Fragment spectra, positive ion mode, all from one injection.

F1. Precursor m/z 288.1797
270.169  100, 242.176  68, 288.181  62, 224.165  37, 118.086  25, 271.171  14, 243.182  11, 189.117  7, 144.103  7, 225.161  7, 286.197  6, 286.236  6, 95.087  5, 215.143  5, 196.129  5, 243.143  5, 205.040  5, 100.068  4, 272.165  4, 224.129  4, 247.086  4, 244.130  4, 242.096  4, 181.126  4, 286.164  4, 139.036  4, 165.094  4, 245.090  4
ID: C14H26NO5+; most likely C14H25NO5 as [M+H]+. No structure assigned. Retention 3.4 min.
Peaks:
m/z 288.181 precursor
m/z 270.169 C14H24NO4+ (H2O lost)
m/z 242.176 C13H24NO3+ (CH2O2 lost)
m/z 224.165 C13H22NO2+ (CH2O2 + H2O lost)
m/z 224.129 C12H18NO3+ (C2H8O2 lost)
m/z 144.103 C7H14NO2+
m/z 118.086 C5H12NO2+
m/z 95.087 C7H11+

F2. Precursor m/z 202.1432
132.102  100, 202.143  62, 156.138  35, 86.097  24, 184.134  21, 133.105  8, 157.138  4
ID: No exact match. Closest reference: N-acetyl-l-leucine, CC(O)=NC(CC(C)C)C(=O)O ([M+H]+ 174.1125), shifted by +28.0313 (+C2H4). So [M+H]+ of C10H19NO3. The formula is firmer than the structure. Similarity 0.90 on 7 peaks. Retention 3.3 min.
Peaks:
m/z 202.143 precursor
m/z 184.134 C10H18NO2+ (H2O lost)
m/z 156.138 C9H18NO+ (CH2O2 lost)
m/z 132.102 C6H14NO2+ (C4H6O lost)
m/z 86.097 C5H12N+

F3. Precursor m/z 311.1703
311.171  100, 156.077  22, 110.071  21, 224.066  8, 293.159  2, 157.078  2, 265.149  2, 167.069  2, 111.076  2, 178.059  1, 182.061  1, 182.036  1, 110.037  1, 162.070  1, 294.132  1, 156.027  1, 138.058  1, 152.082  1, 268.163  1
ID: C14H23N4O4+; most likely C14H22N4O4 as [M+H]+. No structure assigned. Retention 2.0 min.
Chance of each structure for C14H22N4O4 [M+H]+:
CC(C)CCNC(=O)CC(=O)NC(Cc1cnc[nH]1)C(=O)O (in silico) (5%)
CCCCCNC(=O)CC(=O)NC(Cc1cnc[nH]1)C(=O)O (in silico) (5%)
something else (90%)
Peaks:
m/z 311.171 precursor
m/z 293.159 C14H21N4O3+ (H2O lost)
m/z 224.066 C9H10N3O4+ (C5H13N lost)
m/z 182.061 C12H8NO+
m/z 156.077 C6H10N3O2+
m/z 110.071 C5H8N3+

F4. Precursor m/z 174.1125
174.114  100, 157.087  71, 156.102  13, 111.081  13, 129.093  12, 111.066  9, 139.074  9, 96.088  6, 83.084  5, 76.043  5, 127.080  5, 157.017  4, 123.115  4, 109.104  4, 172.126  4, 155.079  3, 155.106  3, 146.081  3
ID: C8H16NO3+; most likely C8H15NO3 as [M+H]+. No structure assigned. Retention 2.6 min.
Peaks:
m/z 174.114 precursor
m/z 157.087 C8H13O3+ (NH3 lost)
m/z 156.102 C8H14NO2+ (H2O lost)
m/z 139.074 C8H11O2+ (H2O + NH3 lost)
m/z 129.093 C7H13O2+ (CH3NO lost)
m/z 111.081 C7H11O+ (CH5NO2 lost)
m/z 83.084 C6H11+ (C2H5NO3 lost)

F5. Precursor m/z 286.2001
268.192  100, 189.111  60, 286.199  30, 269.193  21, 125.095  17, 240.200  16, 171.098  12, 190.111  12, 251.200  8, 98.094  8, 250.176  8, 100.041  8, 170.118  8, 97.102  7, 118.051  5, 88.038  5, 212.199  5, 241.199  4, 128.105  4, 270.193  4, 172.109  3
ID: Composition C15H28NO4+; not identified further. Retention 4.8 min.
Peaks:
m/z 286.199 precursor
m/z 268.192 C15H26NO3+ (H2O lost)
m/z 212.199 C13H26NO+ (C2H2O3 lost)
m/z 189.111 C9H17O4+ (C6H11N lost)
m/z 170.118 C9H16NO2+
m/z 125.095 C8H13O+
m/z 118.051 C4H8NO3+
m/z 97.102 C7H13+
m/z 88.038 C3H6NO2+

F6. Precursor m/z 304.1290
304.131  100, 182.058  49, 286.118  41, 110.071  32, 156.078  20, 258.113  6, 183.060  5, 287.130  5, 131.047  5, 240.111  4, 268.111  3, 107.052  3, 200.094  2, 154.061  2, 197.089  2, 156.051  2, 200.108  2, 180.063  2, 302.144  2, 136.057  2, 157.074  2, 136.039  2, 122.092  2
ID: C15H18N3O4+; most likely C15H17N3O4 as [M+H]+. No structure assigned. Retention 0.9 min.
Chance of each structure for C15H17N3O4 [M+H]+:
O=C(CC(O)c1ccccc1)NC(Cc1cnc[nH]1)C(=O)O (in silico) (17%)
something else (83%)
Peaks:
m/z 304.131 precursor
m/z 286.118 C15H16N3O3+ (H2O lost)
m/z 268.111 C15H14N3O2+ (2 H2O lost)
m/z 240.111 C14H14N3O+ (CH2O2 + H2O lost)
m/z 156.078 C6H10N3O2+
m/z 154.061 C6H8N3O2+
m/z 110.071 C5H8N3+

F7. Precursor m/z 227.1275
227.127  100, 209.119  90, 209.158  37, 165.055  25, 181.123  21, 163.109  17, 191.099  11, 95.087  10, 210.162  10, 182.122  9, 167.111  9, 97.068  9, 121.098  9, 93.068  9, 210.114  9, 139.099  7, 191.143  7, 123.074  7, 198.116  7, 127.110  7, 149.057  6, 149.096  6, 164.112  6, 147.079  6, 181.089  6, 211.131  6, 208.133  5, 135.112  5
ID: Composition C12H19O4+; not identified further. Retention 2.8 min.
Peaks:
m/z 227.127 precursor
m/z 209.119 C12H17O3+ (H2O lost)
m/z 181.123 C11H17O2+ (CH2O2 lost)
m/z 165.055 C9H9O3+ (C3H10O lost)
m/z 149.096 C10H13O+ (C2H6O3 lost)
m/z 127.110 C8H15O+
m/z 95.087 C7H11+

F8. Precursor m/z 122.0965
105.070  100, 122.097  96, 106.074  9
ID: Composition C8H12N+; not identified further. Retention 0.9 min.
Peaks:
m/z 122.097 precursor
m/z 105.070 C8H9+ (NH3 lost)

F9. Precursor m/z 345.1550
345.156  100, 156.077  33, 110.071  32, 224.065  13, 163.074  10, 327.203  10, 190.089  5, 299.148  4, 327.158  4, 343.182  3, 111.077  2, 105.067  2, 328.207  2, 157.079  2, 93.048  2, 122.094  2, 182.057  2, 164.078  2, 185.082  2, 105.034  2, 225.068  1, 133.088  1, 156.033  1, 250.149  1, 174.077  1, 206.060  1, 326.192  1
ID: C17H21N4O4+; most likely C17H20N4O4 as [M+H]+. No structure assigned. Retention 2.3 min.
Chance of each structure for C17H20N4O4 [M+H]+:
O=C(CC(=O)NC(Cc1cnc[nH]1)C(=O)O)NCCc1ccccc1 (in silico) (22%)
something else (78%)
Peaks:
m/z 345.156 precursor
m/z 299.148 C16H19N4O2+ (CH2O2 lost)
m/z 224.065 C9H10N3O4+
m/z 190.089 C11H12NO2+
m/z 182.057 C7H8N3O3+
m/z 156.077 C6H10N3O2+
m/z 110.071 C5H8N3+
m/z 105.067 C3H9N2O2+
m/z 105.034 C7H5O+

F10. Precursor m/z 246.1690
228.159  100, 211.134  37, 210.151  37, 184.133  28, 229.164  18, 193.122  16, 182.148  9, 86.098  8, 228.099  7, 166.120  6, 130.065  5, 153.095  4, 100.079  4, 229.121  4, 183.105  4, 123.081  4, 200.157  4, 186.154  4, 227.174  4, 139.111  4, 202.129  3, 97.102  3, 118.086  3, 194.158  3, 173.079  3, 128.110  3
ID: Composition C12H24NO4+; not identified further. Retention 2.3 min.
Peaks:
m/z 228.159 C12H22NO3+ (H2O lost)
m/z 211.134 C12H19O3+ (H2O + NH3 lost)
m/z 210.151 C12H20NO2+ (2 H2O lost)
m/z 193.122 C12H17O2+ (2 H2O + NH3 lost)
m/z 184.133 C10H18NO2+ (C2H6O2 lost)
m/z 130.065 C9H8N+
m/z 86.098 C5H12N+

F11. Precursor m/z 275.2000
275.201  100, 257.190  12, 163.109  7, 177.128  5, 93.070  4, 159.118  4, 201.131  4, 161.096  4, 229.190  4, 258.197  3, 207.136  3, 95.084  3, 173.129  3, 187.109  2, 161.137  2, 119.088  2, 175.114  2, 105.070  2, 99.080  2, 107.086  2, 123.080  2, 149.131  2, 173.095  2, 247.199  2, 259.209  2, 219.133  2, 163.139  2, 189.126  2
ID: Composition C18H27O2+; not identified further. Retention 4.9 min.
Peaks:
m/z 275.201 precursor
m/z 257.190 C18H25O+ (H2O lost)
m/z 207.136 C13H19O2+ (C5H8 lost)
m/z 189.126 C13H17O+ (C5H10O lost)
m/z 177.128 C12H17O+ (C6H10O lost)
m/z 175.114 C12H15O+
m/z 173.095 C12H13O+
m/z 161.096 C11H13O+
m/z 159.118 C12H15+
m/z 149.131 C11H17+
m/z 123.080 C8H11O+
m/z 107.086 C8H11+
m/z 105.070 C8H9+
m/z 99.080 C6H11O+
m/z 95.084 C7H11+
m/z 93.070 C7H9+

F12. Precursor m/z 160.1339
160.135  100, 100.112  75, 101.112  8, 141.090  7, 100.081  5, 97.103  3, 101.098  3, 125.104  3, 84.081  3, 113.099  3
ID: Composition C8H18NO2+; not identified further. Retention 2.0 min.
Peaks:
m/z 160.135 precursor
m/z 100.112 C6H14N+ (C2H4O2 lost)

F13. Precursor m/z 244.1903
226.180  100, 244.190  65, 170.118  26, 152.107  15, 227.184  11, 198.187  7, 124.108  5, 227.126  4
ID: C13H26NO3+; most likely C13H25NO3 as [M+H]+. No structure assigned. Retention 3.7 min.
Chance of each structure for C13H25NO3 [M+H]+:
9-(butylamino)-9-oxononanoic acid, CCCCNC(=O)CCCCCCCC(=O)O (31%)
CC(C)CNC(=O)CCCCCCCC(=O)O (in silico) (12%)
something else (57%)
Peaks:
m/z 244.190 precursor
m/z 226.180 C13H24NO2+ (H2O lost)
m/z 198.187 C12H24NO+ (CH2O2 lost)
m/z 170.118 C9H16NO2+ (C4H10O lost)

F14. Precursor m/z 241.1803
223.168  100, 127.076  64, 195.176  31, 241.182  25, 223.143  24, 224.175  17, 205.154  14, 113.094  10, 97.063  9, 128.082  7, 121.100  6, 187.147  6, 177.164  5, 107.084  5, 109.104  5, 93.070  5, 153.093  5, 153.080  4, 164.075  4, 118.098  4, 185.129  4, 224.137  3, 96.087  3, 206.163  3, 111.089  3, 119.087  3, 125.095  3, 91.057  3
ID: Ion formula probably C14H25O3+. Retention 5.0 min.
Peaks:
m/z 241.182 precursor
m/z 223.168 C14H23O2+ (H2O lost)
m/z 195.176 C13H23O+ (CH2O2 lost)
m/z 187.147 C14H19+ (3 H2O lost)
m/z 177.164 C13H21+ (CH2O2 + H2O lost)
m/z 127.076 C7H11O2+
m/z 121.100 C9H13+
m/z 97.063 C6H9O+
m/z 93.070 C7H9+

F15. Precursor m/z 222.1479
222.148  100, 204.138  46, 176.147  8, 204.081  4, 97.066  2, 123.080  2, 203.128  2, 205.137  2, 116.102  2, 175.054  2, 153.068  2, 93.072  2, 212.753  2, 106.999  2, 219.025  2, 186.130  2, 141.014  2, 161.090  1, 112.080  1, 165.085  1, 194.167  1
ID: Composition C13H20NO2+; not identified further. Retention 2.5 min.
Peaks:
m/z 222.148 precursor
m/z 204.138 C13H18NO+ (H2O lost)
m/z 123.080 C8H11O+ (C5H9NO lost)
m/z 97.066 C6H9O+

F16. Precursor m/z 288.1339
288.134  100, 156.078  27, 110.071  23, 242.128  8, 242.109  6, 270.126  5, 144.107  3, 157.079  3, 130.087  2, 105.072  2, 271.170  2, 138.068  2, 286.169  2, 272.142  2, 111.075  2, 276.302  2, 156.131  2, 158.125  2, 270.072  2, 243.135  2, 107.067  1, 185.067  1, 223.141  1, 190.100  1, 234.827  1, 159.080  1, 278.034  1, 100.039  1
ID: Composition C15H18N3O3+; not identified further. Retention 2.0 min.
Peaks:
m/z 288.134 precursor
m/z 270.126 C15H16N3O2+ (H2O lost)
m/z 242.128 C14H16N3O+ (CH2O2 lost)
m/z 159.080 C11H11O+
m/z 156.078 C6H10N3O2+
m/z 130.087 C6H12NO2+
m/z 110.071 C5H8N3+
m/z 100.039 C4H6NO2+

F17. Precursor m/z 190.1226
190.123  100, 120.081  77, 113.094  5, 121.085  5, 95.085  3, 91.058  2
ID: Composition C12H16NO+; not identified further. Retention 3.0 min.
Peaks:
m/z 190.123 precursor
m/z 120.081 C8H10N+ (C4H6O lost)
m/z 95.085 C7H11+ (C5H5NO lost)

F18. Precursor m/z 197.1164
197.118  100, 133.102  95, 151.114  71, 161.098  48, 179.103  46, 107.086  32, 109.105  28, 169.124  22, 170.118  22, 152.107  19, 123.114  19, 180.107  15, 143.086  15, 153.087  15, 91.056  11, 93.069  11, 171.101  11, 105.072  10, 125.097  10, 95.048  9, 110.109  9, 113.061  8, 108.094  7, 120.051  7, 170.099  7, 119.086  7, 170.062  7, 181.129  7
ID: Composition C11H17O3+; not identified further. Possibly formed in the source. Retention 3.0 min.
Peaks:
m/z 197.118 precursor
m/z 171.101 C9H15O3+ (C2H2 lost)
m/z 169.124 C10H17O2+ (CO lost)
m/z 161.098 C11H13O+ (2 H2O lost)
m/z 151.114 C10H15O+ (CH2O2 lost)
m/z 143.086 C11H11+ (3 H2O lost)
m/z 133.102 C10H13+ (CH2O2 + H2O lost)
m/z 125.097 C8H13O+ (C3H4O2 lost)
m/z 119.086 C9H11+ (C2H6O3 lost)
m/z 113.061 C6H9O2+ (C5H8O lost)
m/z 107.086 C8H11+ (C3H6O3 lost)
m/z 95.048 C6H7O+
m/z 93.069 C7H9+
m/z 91.056 C7H7+

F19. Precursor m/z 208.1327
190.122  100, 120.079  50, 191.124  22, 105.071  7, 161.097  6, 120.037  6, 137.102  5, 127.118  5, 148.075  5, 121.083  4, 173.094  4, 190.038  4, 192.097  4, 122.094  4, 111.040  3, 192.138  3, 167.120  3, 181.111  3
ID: Composition C12H18NO2+; not identified further. Retention 3.0 min.
Peaks:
m/z 190.122 C12H16NO+ (H2O lost)
m/z 173.094 C12H13O+ (H2O + NH3 lost)
m/z 161.097 C11H13O+ (CH5NO lost)
m/z 148.075 C9H10NO+ (C3H8O lost)
m/z 120.079 C8H10N+ (C4H8O2 lost)
m/z 105.071 C8H9+

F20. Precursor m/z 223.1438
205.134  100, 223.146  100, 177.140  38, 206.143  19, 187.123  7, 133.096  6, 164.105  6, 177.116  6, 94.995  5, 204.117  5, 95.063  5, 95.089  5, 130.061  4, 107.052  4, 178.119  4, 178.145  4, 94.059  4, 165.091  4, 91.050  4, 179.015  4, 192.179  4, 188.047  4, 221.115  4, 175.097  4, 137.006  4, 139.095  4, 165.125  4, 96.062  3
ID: Ion formula probably C12H19N2O2+. Retention 3.6 min.
Peaks:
m/z 223.146 precursor
m/z 205.134 C12H17N2O+ (H2O lost)
m/z 187.123 C12H15N2+ (2 H2O lost)
m/z 177.140 C11H17N2+ (CH2O2 lost)
m/z 165.091 C10H13O2+ (C2H6N2 lost)
m/z 164.105 C10H14NO+ (C2H5NO lost)
m/z 133.096 C5H13N2O2+ (C7H6 lost)
m/z 91.050 C2H7N2O2+

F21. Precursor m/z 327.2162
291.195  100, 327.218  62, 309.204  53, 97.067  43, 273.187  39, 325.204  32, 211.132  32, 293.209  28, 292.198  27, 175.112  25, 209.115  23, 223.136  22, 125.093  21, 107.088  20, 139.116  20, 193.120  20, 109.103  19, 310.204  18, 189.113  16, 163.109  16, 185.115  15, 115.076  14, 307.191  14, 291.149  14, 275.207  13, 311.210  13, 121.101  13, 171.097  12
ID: Ion formula probably C18H31O5+. Retention 4.3 min.
Peaks:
m/z 327.218 precursor
m/z 309.204 C18H29O4+ (H2O lost)
m/z 291.195 C18H27O3+ (2 H2O lost)
m/z 273.187 C18H25O2+ (3 H2O lost)
m/z 211.132 C12H19O3+
m/z 209.115 C12H17O3+
m/z 193.120 C12H17O2+
m/z 189.113 C9H17O4+
m/z 175.112 C12H15O+
m/z 121.101 C9H13+
m/z 115.076 C6H11O2+
m/z 97.067 C6H9O+

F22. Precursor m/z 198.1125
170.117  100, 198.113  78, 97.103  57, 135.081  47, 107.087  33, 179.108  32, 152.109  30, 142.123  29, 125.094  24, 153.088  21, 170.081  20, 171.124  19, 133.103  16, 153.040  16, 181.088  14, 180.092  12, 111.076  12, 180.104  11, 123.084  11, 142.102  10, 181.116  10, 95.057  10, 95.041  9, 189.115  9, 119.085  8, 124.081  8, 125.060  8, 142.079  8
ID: Composition C10H16NO3+; not identified further. Retention 3.1 min.
Peaks:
m/z 198.113 precursor
m/z 181.088 C10H13O3+ (NH3 lost)
m/z 180.104 C10H14NO2+ (H2O lost)
m/z 170.117 C9H16NO2+ (CO lost)
m/z 170.081 C8H12NO3+ (C2H4 lost)
m/z 152.109 C9H14NO+ (CH2O2 lost)
m/z 142.123 C8H16NO+ (C2O2 lost)
m/z 135.081 C9H11O+ (CH5NO2 lost)
m/z 125.060 C7H9O2+ (C3H7NO lost)
m/z 119.085 C9H11+ (CH5NO3 lost)
m/z 107.087 C8H11+ (C2H5NO3 lost)

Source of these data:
Species: Homo sapiens
MS platform: maXis
Study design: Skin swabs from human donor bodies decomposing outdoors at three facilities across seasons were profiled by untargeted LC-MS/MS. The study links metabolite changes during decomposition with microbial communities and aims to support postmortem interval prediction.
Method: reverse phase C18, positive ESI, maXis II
Clinical group: deceased
Material: skin swab
Treatment: decomposition of donor body outdoors
Extract: 80% methanol
Dataset: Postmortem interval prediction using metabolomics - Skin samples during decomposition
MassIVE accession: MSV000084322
